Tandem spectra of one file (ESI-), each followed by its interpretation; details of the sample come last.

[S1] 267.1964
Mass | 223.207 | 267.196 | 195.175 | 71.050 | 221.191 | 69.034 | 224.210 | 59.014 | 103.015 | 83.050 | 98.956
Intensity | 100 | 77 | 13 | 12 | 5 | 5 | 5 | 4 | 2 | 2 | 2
assignment | C15H27O- | C16H27O3- (precursor) | C13H23O- | C4H7O- | C15H25O- | C4H5O- | - | C2H3O2- | - | - | -
Interpretation: The ion is C16H27O3-. (p = 1.00). Collision energy 27.5.

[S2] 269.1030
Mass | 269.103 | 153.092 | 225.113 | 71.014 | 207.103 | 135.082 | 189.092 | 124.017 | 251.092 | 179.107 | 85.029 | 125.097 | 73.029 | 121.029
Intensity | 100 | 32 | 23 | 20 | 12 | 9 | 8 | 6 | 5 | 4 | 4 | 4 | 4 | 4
assignment | C13H17O6- (precursor) | C9H13O2- | C12H17O4- | C3H3O2- | C12H15O3- | C9H11O- | C12H13O2- | C6H4O3-• | C13H15O5- | C11H15O2- | C4H5O2- | C8H13O- | C3H5O2- | C7H5O2-
Interpretation: The ion is C13H17O6-. (p = 1.00). Collision energy 27.5.

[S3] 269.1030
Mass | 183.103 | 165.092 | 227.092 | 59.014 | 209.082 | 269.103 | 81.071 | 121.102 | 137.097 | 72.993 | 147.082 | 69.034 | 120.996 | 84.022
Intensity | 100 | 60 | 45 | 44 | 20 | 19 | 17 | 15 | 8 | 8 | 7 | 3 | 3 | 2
assignment | C10H15O3- | C10H13O2- | C11H15O5- | C2H3O2- | C11H13O4- | C13H17O6- (precursor) | C6H9- | C9H13- | C9H13O- | C2HO3- | C10H11O- | - | - | -
Interpretation: The ion is C13H17O6-. (p = 1.00). Collision energy 27.5.

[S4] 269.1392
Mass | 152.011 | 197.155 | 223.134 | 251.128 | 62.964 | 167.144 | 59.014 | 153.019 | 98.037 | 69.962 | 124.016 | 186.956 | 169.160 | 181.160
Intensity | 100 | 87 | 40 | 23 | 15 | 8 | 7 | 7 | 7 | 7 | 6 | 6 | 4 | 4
assignment | C7H4O4-• | C12H21O2- | C13H19O3- | C14H19O4- | - | C11H19O- | C2H3O2- | C7H5O4- | - | - | - | - | C11H21O- | C12H21O-
Interpretation: The ion is C14H21O5-. (p = 0.98). Collision energy 27.5.

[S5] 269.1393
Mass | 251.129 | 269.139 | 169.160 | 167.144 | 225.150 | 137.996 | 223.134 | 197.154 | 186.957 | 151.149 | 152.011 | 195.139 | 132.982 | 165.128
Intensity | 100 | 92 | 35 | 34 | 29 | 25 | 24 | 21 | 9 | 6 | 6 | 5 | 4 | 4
assignment | C14H19O4- | C14H21O5- (precursor) | C11H21O- | C11H19O- | C13H21O3- | - | C13H19O3- | C12H21O2- | - | C11H19- | - | C12H19O2- | - | -
Interpretation: The ion is C14H21O5-. (p = 0.99). Collision energy 27.5.

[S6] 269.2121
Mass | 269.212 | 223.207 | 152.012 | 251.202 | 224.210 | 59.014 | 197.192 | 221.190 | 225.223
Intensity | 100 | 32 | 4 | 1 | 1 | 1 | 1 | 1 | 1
assignment | C16H29O3- (precursor) | C15H27O- | - | C16H27O2- | - | - | - | - | -
Interpretation: The ion is C16H29O3-. (p = 1.00). Collision energy 27.5.

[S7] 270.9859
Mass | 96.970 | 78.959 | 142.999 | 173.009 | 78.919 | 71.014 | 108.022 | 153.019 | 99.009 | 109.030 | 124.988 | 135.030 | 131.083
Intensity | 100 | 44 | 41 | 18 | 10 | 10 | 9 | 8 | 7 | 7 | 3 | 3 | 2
assignment | H2O4P- | O3P- | - | C6H5O6- | - | C3H3O2- | - | - | C4H3O3- | - | - | - | -
Interpretation: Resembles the [M-H]- spectrum of 6-phosphogluconic acid (O=C(O)C(O)C(O)C(O)C(O)COP(=O)(O)O, m/z 275.0174); the precursor differs by -H4. Ion C6H8O10P-, neutral C6H9O10P. The formula is firmer than the structure. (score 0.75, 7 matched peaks). Collision energy 27.5.

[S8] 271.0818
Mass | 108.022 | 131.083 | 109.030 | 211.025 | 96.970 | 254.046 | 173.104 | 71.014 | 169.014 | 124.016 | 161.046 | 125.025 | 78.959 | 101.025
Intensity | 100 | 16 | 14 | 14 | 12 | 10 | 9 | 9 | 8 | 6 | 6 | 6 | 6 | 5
assignment | C6H4O2-• | - | C6H5O2- | - | - | - | - | C3H3O2- | - | - | C6H9O5- | - | - | C4H5O3-
Interpretation: [M-H]- of C12H16O7. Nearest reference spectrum Arbutin, OCC1OC(Oc2ccc(O)cc2)C(O)C(O)C1O; the fit is partial, so an isomer is as likely. Collision energy 27.5.

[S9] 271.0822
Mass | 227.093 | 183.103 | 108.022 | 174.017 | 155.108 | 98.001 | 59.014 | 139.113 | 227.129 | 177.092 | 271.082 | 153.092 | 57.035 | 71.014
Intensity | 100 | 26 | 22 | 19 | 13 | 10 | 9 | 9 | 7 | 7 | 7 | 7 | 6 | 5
assignment | C11H15O5- | C10H15O3- | C6H4O2-• | C6H6O6-• | C9H15O2- | - | C2H3O2- | C9H15O- | - | - | C12H15O7- (precursor) | C9H13O2- | C3H5O- | C3H3O2-
Interpretation: C12H15O7-; most likely C12H16O7 as [M-H]-. No structure assigned. (p = 0.81). Collision energy 27.5.

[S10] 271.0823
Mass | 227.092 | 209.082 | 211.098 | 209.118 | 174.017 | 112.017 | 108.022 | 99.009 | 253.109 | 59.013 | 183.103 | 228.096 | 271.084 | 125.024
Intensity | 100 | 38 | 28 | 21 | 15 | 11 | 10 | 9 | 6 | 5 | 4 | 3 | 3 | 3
assignment | C11H15O5- | C11H13O4- | - | - | C6H6O6-• | C5H4O3-• | C6H4O2-• | C4H3O3- | - | C2H3O2- | - | - | C12H15O7- (precursor) | -
Interpretation: C12H15O7-; most likely C12H16O7 as [M-H]-. No structure assigned. (p = 0.72). Collision energy 27.5.

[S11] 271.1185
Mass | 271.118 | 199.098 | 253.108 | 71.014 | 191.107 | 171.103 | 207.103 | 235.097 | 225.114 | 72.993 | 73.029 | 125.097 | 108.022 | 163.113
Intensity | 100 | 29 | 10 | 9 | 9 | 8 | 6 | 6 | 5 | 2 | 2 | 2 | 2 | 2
assignment | C13H19O6- (precursor) | C10H15O4- | C13H17O5- | C3H3O2- | C12H15O2- | C9H15O3- | C12H15O3- | C13H15O4- | C12H17O4- | C2HO3- | C3H5O2- | C8H13O- | - | C11H15O-
Interpretation: The ion is C13H19O6-. (p = 1.00). Collision energy 27.5.

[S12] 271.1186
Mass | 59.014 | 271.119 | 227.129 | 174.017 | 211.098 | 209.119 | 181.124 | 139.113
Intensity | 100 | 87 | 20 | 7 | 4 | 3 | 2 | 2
assignment | C2H3O2- | C13H19O6- (precursor) | C12H19O4- | - | C11H15O4- | - | - | -
Interpretation: The ion is C13H19O6-. (p = 0.99). Collision energy 27.5.

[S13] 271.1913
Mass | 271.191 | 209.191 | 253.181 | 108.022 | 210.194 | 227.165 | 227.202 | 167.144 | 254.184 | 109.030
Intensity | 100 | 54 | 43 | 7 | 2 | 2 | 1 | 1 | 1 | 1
assignment | C15H27O4- (precursor) | C14H25O- | C15H25O3- | C6H4O2-• | - | - | - | - | - | -
Interpretation: C15H27O4-; most likely C15H28O4 as [M-H]-. No structure assigned. Likely class: Fatty Acyls. (p = 0.99). Collision energy 27.5.
Possible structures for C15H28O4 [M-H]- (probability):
Pentadecanedioic acid, O=C(O)CCCCCCCCCCCCCC(=O)O: 46%
2,6,10-trimethyldodecanedioic acid, CC(CCCC(C)CC(=O)O)CCCC(C)C(=O)O: 4%
other: 50%

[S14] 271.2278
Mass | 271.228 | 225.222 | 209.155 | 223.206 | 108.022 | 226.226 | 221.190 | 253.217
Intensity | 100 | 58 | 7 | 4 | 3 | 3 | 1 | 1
assignment | C16H31O3- (precursor) | C15H29O- | C13H21O2- | C15H27O- | - | - | - | -
Interpretation: The ion is C16H31O3-. (p = 1.00). Collision energy 27.5.

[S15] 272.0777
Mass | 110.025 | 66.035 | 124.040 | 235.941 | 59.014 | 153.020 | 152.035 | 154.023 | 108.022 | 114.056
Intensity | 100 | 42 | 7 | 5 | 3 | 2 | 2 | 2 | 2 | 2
assignment | C5H4NO2- | C4H4N- | C6H6NO2- | - | - | - | - | - | - | -
Interpretation: C11H14NO7-; most likely C11H15NO7 as [M-H]-. No structure assigned. (p = 0.99). Collision energy 27.5.
Possible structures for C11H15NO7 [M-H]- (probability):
O=C(OC1OC(CO)C(O)C(O)C1O)c1ccc[nH]1: 35%
other: 65%

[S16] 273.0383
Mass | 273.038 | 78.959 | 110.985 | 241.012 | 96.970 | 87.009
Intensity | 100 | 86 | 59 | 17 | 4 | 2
assignment | C7H14O9P- (precursor) | O3P- | CH4O4P- | C6H10O8P- | H2O4P- | -
Interpretation: C7H14O9P-; most likely C7H15O9P as [M-H]-. No structure assigned. (p = 1.00). Collision energy 27.5.
Possible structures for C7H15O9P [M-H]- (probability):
COP(=O)(O)OC1C(O)C(O)C(O)C(O)C1O: 47%
COP(=O)(O)OC1OC(CO)C(O)C(O)C1O: 13%
COP(=O)(O)OCC1OC(O)C(O)C(O)C1O: 4%
other: 36%

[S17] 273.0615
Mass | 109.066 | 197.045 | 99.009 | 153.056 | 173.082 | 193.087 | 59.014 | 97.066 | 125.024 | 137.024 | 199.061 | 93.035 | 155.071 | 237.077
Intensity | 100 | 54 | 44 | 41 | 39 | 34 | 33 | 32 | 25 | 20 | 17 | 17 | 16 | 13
assignment | C7H9O- | C9H9O5- | C4H3O3- | C8H9O3- | C8H13O4- | - | C2H3O2- | C6H9O- | C6H5O3- | C7H5O3- | C9H11O5- | C6H5O- | C8H11O3- | -
Interpretation: C11H13O8-; most likely C11H14O8 as [M-H]-. No structure assigned. (p = 0.84). Collision energy 27.5.

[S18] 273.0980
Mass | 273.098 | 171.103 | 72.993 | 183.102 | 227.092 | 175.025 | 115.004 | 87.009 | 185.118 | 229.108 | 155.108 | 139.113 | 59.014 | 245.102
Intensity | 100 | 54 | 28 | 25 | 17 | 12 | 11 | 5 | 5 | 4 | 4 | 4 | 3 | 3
assignment | C12H17O7- (precursor) | C9H15O3- | C2HO3- | C10H15O3- | C11H15O5- | C6H7O6- | C4H3O4- | C3H3O3- | C10H17O3- | C11H17O5- | C9H15O2- | C9H15O- | C2H3O2- | -
Interpretation: The ion is C12H17O7-. (p = 1.00). Collision energy 27.5.

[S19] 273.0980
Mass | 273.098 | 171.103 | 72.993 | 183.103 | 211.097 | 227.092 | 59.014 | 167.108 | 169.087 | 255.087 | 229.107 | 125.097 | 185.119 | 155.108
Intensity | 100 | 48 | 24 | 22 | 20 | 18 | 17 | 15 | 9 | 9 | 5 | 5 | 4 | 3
assignment | C12H17O7- (precursor) | C9H15O3- | C2HO3- | C10H15O3- | C11H15O4- | C11H15O5- | C2H3O2- | C10H15O2- | C9H13O3- | C12H15O6- | C11H17O5- | C8H13O- | C10H17O3- | C9H15O2-
Interpretation: The ion is C12H17O7-. (p = 1.00). Collision energy 27.5.

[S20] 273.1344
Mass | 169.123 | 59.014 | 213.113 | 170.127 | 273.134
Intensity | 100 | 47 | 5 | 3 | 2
assignment | C10H17O2- | C2H3O2- | C11H17O4- | - | C13H21O6- (precursor)
Interpretation: C13H21O6-; most likely C13H22O6 as [M-H]-. No structure assigned. (p = 0.92). Collision energy 27.5.
Possible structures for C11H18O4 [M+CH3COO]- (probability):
2,2'-(3-methylcyclohexane-1,1-diyl)diacetic acid, CC1CCCC(CC(=O)O)(CC(=O)O)C1: 16%
other: 84%

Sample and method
Source given for the study: Ardisia japonica
Mass spectrometer: Q Exactive
Project: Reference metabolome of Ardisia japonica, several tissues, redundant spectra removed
